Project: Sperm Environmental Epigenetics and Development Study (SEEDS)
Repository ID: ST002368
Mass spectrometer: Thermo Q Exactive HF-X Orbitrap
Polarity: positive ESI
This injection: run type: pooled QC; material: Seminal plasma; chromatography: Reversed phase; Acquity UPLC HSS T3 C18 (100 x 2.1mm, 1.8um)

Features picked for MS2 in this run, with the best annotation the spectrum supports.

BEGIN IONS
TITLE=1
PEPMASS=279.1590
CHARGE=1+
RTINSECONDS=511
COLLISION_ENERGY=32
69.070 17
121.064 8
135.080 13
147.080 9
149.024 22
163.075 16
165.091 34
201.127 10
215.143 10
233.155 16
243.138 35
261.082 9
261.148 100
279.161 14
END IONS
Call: Likely formula C16H22O4 ([M+H]+, ion C16H23O4+). Confidence 0.92.
Assigned peaks: 69.070 C5H9+ | 121.064 C8H9O+ | 135.080 C9H11O+ | 147.080 C10H11O+ | 149.024 C8H5O3+ | 163.075 C10H11O2+ | 165.091 C10H13O2+ | 201.127 C14H17O+ | 215.143 C15H19O+ | 233.155 C15H21O2+ | 243.138 C16H19O2+ | 261.148 C16H21O3+ | 279.161 C16H23O4+ (precursor)

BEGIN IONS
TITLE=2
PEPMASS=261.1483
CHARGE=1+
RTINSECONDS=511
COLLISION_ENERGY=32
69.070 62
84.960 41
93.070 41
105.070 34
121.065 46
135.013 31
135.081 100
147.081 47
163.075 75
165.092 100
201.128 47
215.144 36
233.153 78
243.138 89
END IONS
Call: Composition C16H21O3+; not identified further. Confidence 1.00.
Assigned peaks: 69.070 C5H9+ | 93.070 C7H9+ | 105.070 C8H9+ | 121.065 C8H9O+ | 135.081 C9H11O+ | 147.081 C10H11O+ | 163.075 C10H11O2+ | 165.092 C10H13O2+ | 201.128 C14H17O+ | 215.144 C15H19O+ | 233.153 C15H21O2+ | 243.138 C16H19O2+

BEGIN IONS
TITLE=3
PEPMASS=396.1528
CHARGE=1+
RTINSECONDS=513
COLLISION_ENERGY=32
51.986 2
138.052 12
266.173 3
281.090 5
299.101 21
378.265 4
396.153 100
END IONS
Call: Likely formula C19H23N3O5 ([M+Na]+, ion C19H23N3NaO5+). Confidence 0.96.
Chance of each structure for C19H23N3O5 [M+Na]+: 0.48 O=C1CCC(C(=O)NC(Cc2ccccc2)C(=O)N2CCCC2C(=O)O)N1 | 0.05 CC(C)CC(C(=O)N1CCCC1C(=O)O)n1c(O)nc2ccccc2c1=O | 0.47 none of these
Assigned peaks: 138.052 C5H9NNaO2+ | 281.090 C14H14N2NaO3+ | 299.101 C14H16N2NaO4+ | 396.153 C19H23N3NaO5+ (precursor)

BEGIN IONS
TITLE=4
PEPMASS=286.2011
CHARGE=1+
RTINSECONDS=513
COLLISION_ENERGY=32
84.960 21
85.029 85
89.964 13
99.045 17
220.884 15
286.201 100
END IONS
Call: Composition C15H28NO4+; not identified further. Confidence 0.91.
Assigned peaks: 85.029 C4H5O2+ | 99.045 C5H7O2+ | 286.201 C15H28NO4+ (precursor)

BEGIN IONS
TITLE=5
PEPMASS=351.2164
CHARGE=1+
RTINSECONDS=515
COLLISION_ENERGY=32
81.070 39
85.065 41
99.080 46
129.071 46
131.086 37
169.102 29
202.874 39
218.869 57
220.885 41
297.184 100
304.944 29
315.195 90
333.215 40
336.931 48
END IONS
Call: Composition C20H31O5+; not identified further. Confidence 0.99.
Chance of each structure for C20H30O5 [M+H]+: 0.07 kamebakaurinin, C=C1C(=O)C23C(O)CC4C(C)(C)CCCC4(CO)C2C(O)CC1C3O | 0.06 Excisanin A, C=C1C(=O)C23C(O)CC4C(C)(C)CCC(O)C4(C)C2CC(O)C1C3O | 0.87 none of these
Assigned peaks: 81.070 C6H9+ | 85.065 C5H9O+ | 99.080 C6H11O+ | 129.071 C10H9+ | 131.086 C10H11+ | 169.102 C13H13+ | 297.184 C20H25O2+ | 315.195 C20H27O3+

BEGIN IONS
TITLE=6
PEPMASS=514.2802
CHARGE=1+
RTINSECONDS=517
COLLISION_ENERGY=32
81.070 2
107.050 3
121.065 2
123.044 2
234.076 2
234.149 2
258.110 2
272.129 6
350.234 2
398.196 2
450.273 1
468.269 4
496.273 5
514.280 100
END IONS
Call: Composition C29H40NO7+; not identified further. Confidence 0.93.
Assigned peaks: 81.070 C6H9+ | 107.050 C7H7O+ | 121.065 C8H9O+ | 123.044 C7H7O2+ | 234.076 C12H12NO4+ | 234.149 C14H20NO2+ | 258.110 C12H18O6+• | 272.129 C16H18NO3+ | 350.234 C20H32NO4+ | 398.196 C23H28NO5+ | 514.280 C29H40NO7+ (precursor)

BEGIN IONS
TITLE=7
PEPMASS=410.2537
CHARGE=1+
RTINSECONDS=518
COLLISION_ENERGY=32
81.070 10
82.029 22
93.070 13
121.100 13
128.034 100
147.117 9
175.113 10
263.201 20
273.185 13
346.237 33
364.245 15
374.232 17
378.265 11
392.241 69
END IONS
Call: Composition C22H36NO6+; not identified further. Confidence 0.99.
Assigned peaks: 81.070 C6H9+ | 82.029 C4H4NO+ | 93.070 C7H9+ | 121.100 C9H13+ | 128.034 C5H6NO3+ | 147.117 C11H15+ | 263.201 C17H27O2+ | 273.185 C18H25O2+ | 346.237 C21H32NO3+ | 374.232 C22H32NO4+

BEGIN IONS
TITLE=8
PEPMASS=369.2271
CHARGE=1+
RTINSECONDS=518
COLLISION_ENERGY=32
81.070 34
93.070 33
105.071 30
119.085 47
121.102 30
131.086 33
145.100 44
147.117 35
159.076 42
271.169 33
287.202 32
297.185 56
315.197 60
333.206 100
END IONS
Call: Composition C20H33O6+; not identified further. Confidence 1.00.
Assigned peaks: 81.070 C6H9+ | 93.070 C7H9+ | 105.071 C8H9+ | 119.085 C9H11+ | 121.102 C9H13+ | 131.086 C10H11+ | 145.100 C11H13+ | 147.117 C11H15+ | 271.169 C18H23O2+ | 287.202 C19H27O2+ | 297.185 C20H25O2+ | 315.197 C20H27O3+ | 333.206 C20H29O4+

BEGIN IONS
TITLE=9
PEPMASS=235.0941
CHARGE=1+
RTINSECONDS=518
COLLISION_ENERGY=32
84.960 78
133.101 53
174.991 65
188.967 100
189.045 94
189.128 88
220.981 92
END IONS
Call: Not annotated.

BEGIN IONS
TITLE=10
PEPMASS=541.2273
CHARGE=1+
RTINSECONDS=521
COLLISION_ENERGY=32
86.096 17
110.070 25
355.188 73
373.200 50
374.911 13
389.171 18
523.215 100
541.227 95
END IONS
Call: Unassigned.

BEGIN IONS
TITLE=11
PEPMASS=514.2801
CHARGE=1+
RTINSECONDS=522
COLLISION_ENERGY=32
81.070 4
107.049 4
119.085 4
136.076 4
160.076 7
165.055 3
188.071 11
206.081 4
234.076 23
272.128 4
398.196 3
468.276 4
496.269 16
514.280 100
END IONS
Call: Ion formula probably C29H40NO7+. Confidence 0.77.
Assigned peaks: 81.070 C6H9+ | 107.049 C7H7O+ | 119.085 C9H11+ | 136.076 C8H10NO+ | 160.076 C10H10NO+ | 165.055 C9H9O3+ | 188.071 C11H10NO2+ | 206.081 C11H12NO3+ | 234.076 C12H12NO4+ | 272.128 C16H18NO3+ | 398.196 C23H28NO5+ | 468.276 C28H38NO5+ | 496.269 C29H38NO6+ | 514.280 C29H40NO7+ (precursor)

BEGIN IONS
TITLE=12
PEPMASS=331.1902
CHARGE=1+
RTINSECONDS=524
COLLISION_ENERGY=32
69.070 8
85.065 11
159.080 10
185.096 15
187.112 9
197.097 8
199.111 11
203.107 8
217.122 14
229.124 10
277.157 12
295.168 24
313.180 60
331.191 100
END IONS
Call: Composition C20H27O4+; not identified further. Confidence 1.00.
Assigned peaks: 69.070 C5H9+ | 85.065 C5H9O+ | 159.080 C11H11O+ | 185.096 C13H13O+ | 187.112 C13H15O+ | 197.097 C14H13O+ | 203.107 C13H15O2+ | 217.122 C14H17O2+ | 295.168 C20H23O2+ | 313.180 C20H25O3+ | 331.191 C20H27O4+ (precursor)

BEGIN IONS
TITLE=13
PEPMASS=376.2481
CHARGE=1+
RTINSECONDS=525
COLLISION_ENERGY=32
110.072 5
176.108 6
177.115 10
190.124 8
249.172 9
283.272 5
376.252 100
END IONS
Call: No confident match or formula.

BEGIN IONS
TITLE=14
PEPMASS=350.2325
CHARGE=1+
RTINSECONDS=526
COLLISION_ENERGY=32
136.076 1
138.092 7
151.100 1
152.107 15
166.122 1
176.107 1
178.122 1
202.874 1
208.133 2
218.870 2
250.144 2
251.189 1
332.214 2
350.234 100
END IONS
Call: Composition C20H32NO4+; not identified further. Confidence 0.99.
Assigned peaks: 136.076 C8H10NO+ | 138.092 C8H12NO+ | 152.107 C9H14NO+ | 166.122 C10H16NO+ | 176.107 C11H14NO+ | 208.133 C12H18NO2+ | 250.144 C14H20NO3+ | 350.234 C20H32NO4+ (precursor)

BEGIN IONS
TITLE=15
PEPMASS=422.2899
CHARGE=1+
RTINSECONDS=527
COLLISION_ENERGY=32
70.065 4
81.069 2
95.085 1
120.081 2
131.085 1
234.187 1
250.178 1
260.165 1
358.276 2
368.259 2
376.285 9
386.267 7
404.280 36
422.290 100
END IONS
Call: Composition C24H40NO5+; not identified further. Confidence 0.99.
Assigned peaks: 70.065 C4H8N+ | 81.069 C6H9+ | 120.081 C8H10N+ | 131.085 C10H11+ | 260.165 C16H22NO2+ | 368.259 C24H34NO2+ | 376.285 C23H38NO3+ | 404.280 C24H38NO4+ | 422.290 C24H40NO5+ (precursor)

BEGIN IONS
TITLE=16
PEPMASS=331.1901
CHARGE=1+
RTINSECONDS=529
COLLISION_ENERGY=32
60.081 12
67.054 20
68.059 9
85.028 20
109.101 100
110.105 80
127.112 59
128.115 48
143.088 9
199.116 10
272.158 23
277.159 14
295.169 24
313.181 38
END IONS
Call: Composition C20H27O4+; not identified further. Confidence 0.98.
Assigned peaks: 67.054 C5H7+ | 85.028 C4H5O2+ | 109.101 C8H13+ | 127.112 C8H15O+ | 277.159 C20H21O+ | 295.169 C20H23O2+ | 313.181 C20H25O3+

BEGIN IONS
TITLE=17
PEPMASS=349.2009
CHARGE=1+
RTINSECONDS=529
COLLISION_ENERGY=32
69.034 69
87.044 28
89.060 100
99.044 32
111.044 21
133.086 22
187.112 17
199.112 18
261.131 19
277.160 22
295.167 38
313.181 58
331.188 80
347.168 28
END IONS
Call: Likely formula C20H28O5 ([M+H]+, ion C20H29O5+). Confidence 0.92.
Assigned peaks: 69.034 C4H5O+ | 87.044 C4H7O2+ | 99.044 C5H7O2+ | 111.044 C6H7O2+ | 187.112 C13H15O+ | 199.112 C14H15O+ | 313.181 C20H25O3+

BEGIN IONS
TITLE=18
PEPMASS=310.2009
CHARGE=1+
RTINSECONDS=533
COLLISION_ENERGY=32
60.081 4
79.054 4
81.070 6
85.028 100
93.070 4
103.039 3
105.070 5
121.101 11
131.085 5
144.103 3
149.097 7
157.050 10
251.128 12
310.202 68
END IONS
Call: CAR 10:3, C17H27NO4, [M+H]+; acylcarnitine by its class-specific fragments.
Assigned peaks: 60.081 C3H10N+ | 79.054 C6H7+ | 81.070 C6H9+ | 85.028 C4H5O2+ | 93.070 C7H9+ | 105.070 C8H9+ | 121.101 C9H13+ | 131.085 C10H11+ | 149.097 C10H13O+ | 157.050 C7H9O4+ | 251.128 C14H19O4+ | 310.202 C17H28NO4+ (precursor)

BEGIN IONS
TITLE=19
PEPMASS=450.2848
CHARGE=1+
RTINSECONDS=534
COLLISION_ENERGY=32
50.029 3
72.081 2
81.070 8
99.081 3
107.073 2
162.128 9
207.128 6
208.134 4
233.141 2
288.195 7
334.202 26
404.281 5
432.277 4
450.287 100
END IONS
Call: Ion formula probably C25H40NO6+. Confidence 0.83.
Assigned peaks: 72.081 C4H10N+ | 81.070 C6H9+ | 99.081 C6H11O+ | 162.128 C11H16N+ | 208.134 C12H18NO2+ | 288.195 C18H26NO2+ | 334.202 C19H28NO4+ | 404.281 C24H38NO4+ | 450.287 C25H40NO6+ (precursor)

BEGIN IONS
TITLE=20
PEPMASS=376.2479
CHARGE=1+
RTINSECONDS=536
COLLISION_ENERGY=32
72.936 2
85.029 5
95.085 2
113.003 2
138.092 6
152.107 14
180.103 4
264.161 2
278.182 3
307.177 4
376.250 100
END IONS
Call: Composition C22H34NO4+; not identified further. Confidence 0.99.
Assigned peaks: 85.029 C4H5O2+ | 95.085 C7H11+ | 138.092 C8H12NO+ | 152.107 C9H14NO+ | 180.103 C10H14NO2+ | 307.177 C17H25NO4+• | 376.250 C22H34NO4+ (precursor)

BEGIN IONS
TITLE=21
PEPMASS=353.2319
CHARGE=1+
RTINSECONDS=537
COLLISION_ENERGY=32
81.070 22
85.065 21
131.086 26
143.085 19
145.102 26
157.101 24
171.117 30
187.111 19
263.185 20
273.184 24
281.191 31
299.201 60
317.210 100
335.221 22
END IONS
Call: Composition C20H33O5+; not identified further. Confidence 1.00.
Assigned peaks: 81.070 C6H9+ | 85.065 C5H9O+ | 131.086 C10H11+ | 143.085 C11H11+ | 157.101 C12H13+ | 171.117 C13H15+ | 187.111 C13H15O+ | 263.185 C13H27O5+ | 273.184 C18H25O2+ | 281.191 C20H25O+ | 299.201 C20H27O2+ | 317.210 C20H29O3+ | 335.221 C20H31O4+

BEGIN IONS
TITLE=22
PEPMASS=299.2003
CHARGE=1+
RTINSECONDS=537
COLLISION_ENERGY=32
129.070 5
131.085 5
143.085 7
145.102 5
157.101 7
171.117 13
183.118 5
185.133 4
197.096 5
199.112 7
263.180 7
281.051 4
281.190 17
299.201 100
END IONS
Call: Composition C20H27O2+; not identified further. Confidence 1.00.
Assigned peaks: 129.070 C10H9+ | 131.085 C10H11+ | 143.085 C11H11+ | 145.102 C11H13+ | 157.101 C12H13+ | 171.117 C13H15+ | 183.118 C14H15+ | 185.133 C14H17+ | 197.096 C14H13O+ | 199.112 C14H15O+ | 263.180 C20H23+ | 281.190 C20H25O+ | 299.201 C20H27O2+ (precursor)

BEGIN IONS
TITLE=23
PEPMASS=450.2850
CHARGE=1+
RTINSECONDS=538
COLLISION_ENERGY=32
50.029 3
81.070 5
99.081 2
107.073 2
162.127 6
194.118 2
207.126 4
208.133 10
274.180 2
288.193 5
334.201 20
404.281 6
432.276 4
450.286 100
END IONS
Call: Composition C25H40NO6+; not identified further. Confidence 0.96.
Assigned peaks: 81.070 C6H9+ | 99.081 C6H11O+ | 107.073 C7H9N+• | 194.118 C11H16NO2+ | 207.126 C12H17NO2+• | 208.133 C12H18NO2+ | 274.180 C17H24NO2+ | 334.201 C19H28NO4+ | 404.281 C24H38NO4+ | 432.276 C25H38NO5+ | 450.286 C25H40NO6+ (precursor)

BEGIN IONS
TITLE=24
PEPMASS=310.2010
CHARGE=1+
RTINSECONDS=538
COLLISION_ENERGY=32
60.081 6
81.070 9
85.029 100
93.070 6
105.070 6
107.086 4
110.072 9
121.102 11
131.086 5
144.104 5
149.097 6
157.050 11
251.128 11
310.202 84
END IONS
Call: CAR 10:3, C17H27NO4, [M+H]+; acylcarnitine by its class-specific fragments. Double-bond position and branching are not determined.
Assigned peaks: 60.081 C3H10N+ | 81.070 C6H9+ | 85.029 C4H5O2+ | 93.070 C7H9+ | 105.070 C8H9+ | 107.086 C8H11+ | 121.102 C9H13+ | 131.086 C10H11+ | 149.097 C10H13O+ | 157.050 C7H9O4+ | 251.128 C14H19O4+ | 310.202 C17H28NO4+ (precursor)

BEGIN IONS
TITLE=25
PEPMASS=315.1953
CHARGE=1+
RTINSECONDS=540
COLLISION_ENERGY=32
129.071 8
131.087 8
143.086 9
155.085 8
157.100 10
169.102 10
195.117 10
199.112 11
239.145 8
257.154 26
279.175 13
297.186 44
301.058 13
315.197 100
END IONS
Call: Composition C20H27O3+; not identified further. Confidence 1.00.
Assigned peaks: 131.087 C10H11+ | 143.086 C11H11+ | 155.085 C12H11+ | 169.102 C13H13+ | 195.117 C15H15+ | 199.112 C14H15O+ | 257.154 C17H21O2+ | 279.175 C20H23O+ | 297.186 C20H25O2+ | 315.197 C20H27O3+ (precursor)

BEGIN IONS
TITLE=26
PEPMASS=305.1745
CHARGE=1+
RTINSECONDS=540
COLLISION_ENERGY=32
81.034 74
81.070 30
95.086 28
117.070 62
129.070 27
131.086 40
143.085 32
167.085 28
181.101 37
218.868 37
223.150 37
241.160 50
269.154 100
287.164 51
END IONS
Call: Composition C18H25O4+; not identified further. Confidence 1.00.
Assigned peaks: 81.034 C5H5O+ | 81.070 C6H9+ | 95.086 C7H11+ | 117.070 C9H9+ | 129.070 C10H9+ | 131.086 C10H11+ | 143.085 C11H11+ | 167.085 C13H11+ | 269.154 C18H21O2+ | 287.164 C18H23O3+

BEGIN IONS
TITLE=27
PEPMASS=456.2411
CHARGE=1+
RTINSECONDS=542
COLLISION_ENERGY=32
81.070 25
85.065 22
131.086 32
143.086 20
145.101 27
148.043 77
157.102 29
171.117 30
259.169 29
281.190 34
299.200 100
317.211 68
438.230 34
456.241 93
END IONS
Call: Composition C23H38NO6S+; not identified further. Confidence 0.99.
Assigned peaks: 81.070 C6H9+ | 85.065 C5H9O+ | 131.086 C10H11+ | 143.086 C11H11+ | 145.101 C11H13+ | 148.043 C5H10NO2S+ | 157.102 C12H13+ | 171.117 C13H15+ | 259.169 C17H23O2+ | 281.190 C20H25O+ | 299.200 C20H27O2+ | 317.211 C20H29O3+ | 438.230 C23H36NO5S+ | 456.241 C23H38NO6S+ (precursor)

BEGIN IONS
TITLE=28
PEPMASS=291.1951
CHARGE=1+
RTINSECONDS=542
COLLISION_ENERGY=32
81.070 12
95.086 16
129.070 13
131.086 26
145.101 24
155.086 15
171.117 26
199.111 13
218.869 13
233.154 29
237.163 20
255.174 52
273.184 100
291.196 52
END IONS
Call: Composition C18H27O3+; not identified further. Confidence 1.00.
Chance of each structure: 0.43 Ecklonialactone A, CCC1OC(=O)CCCCC=CCC=CC2C1CC1OC12 as [M+H]+ | 0.03 CCC(O)C=CC1CCC(=O)C1CC=CCCCCC(=O)O as [M+H-H2O]+ | 0.54 none of these
Assigned peaks: 81.070 C6H9+ | 95.086 C7H11+ | 129.070 C10H9+ | 131.086 C10H11+ | 145.101 C11H13+ | 155.086 C12H11+ | 171.117 C13H15+ | 233.154 C15H21O2+ | 237.163 C18H21+ | 255.174 C18H23O+ | 273.184 C18H25O2+ | 291.196 C18H27O3+ (precursor)

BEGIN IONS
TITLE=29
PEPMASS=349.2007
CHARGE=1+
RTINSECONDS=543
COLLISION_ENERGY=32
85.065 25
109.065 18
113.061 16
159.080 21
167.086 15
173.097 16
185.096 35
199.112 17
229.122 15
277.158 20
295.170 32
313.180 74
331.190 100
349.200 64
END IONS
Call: Composition C20H29O5+; not identified further. Confidence 1.00.
Assigned peaks: 85.065 C5H9O+ | 109.065 C7H9O+ | 113.061 C6H9O2+ | 159.080 C11H11O+ | 167.086 C13H11+ | 173.097 C12H13O+ | 185.096 C13H13O+ | 199.112 C14H15O+ | 229.122 C15H17O2+ | 277.158 C20H21O+ | 295.170 C20H23O2+ | 313.180 C20H25O3+ | 331.190 C20H27O4+ | 349.200 C20H29O5+ (precursor)

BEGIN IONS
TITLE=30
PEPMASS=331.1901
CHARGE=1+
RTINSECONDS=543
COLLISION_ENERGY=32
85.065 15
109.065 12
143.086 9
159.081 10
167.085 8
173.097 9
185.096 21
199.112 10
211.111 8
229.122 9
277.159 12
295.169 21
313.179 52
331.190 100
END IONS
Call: Composition C20H27O4+; not identified further. Confidence 1.00.
Assigned peaks: 85.065 C5H9O+ | 109.065 C7H9O+ | 143.086 C11H11+ | 159.081 C11H11O+ | 167.085 C13H11+ | 185.096 C13H13O+ | 199.112 C14H15O+ | 211.111 C15H15O+ | 229.122 C15H17O2+ | 277.159 C20H21O+ | 295.169 C20H23O2+ | 313.179 C20H25O3+ | 331.190 C20H27O4+ (precursor)
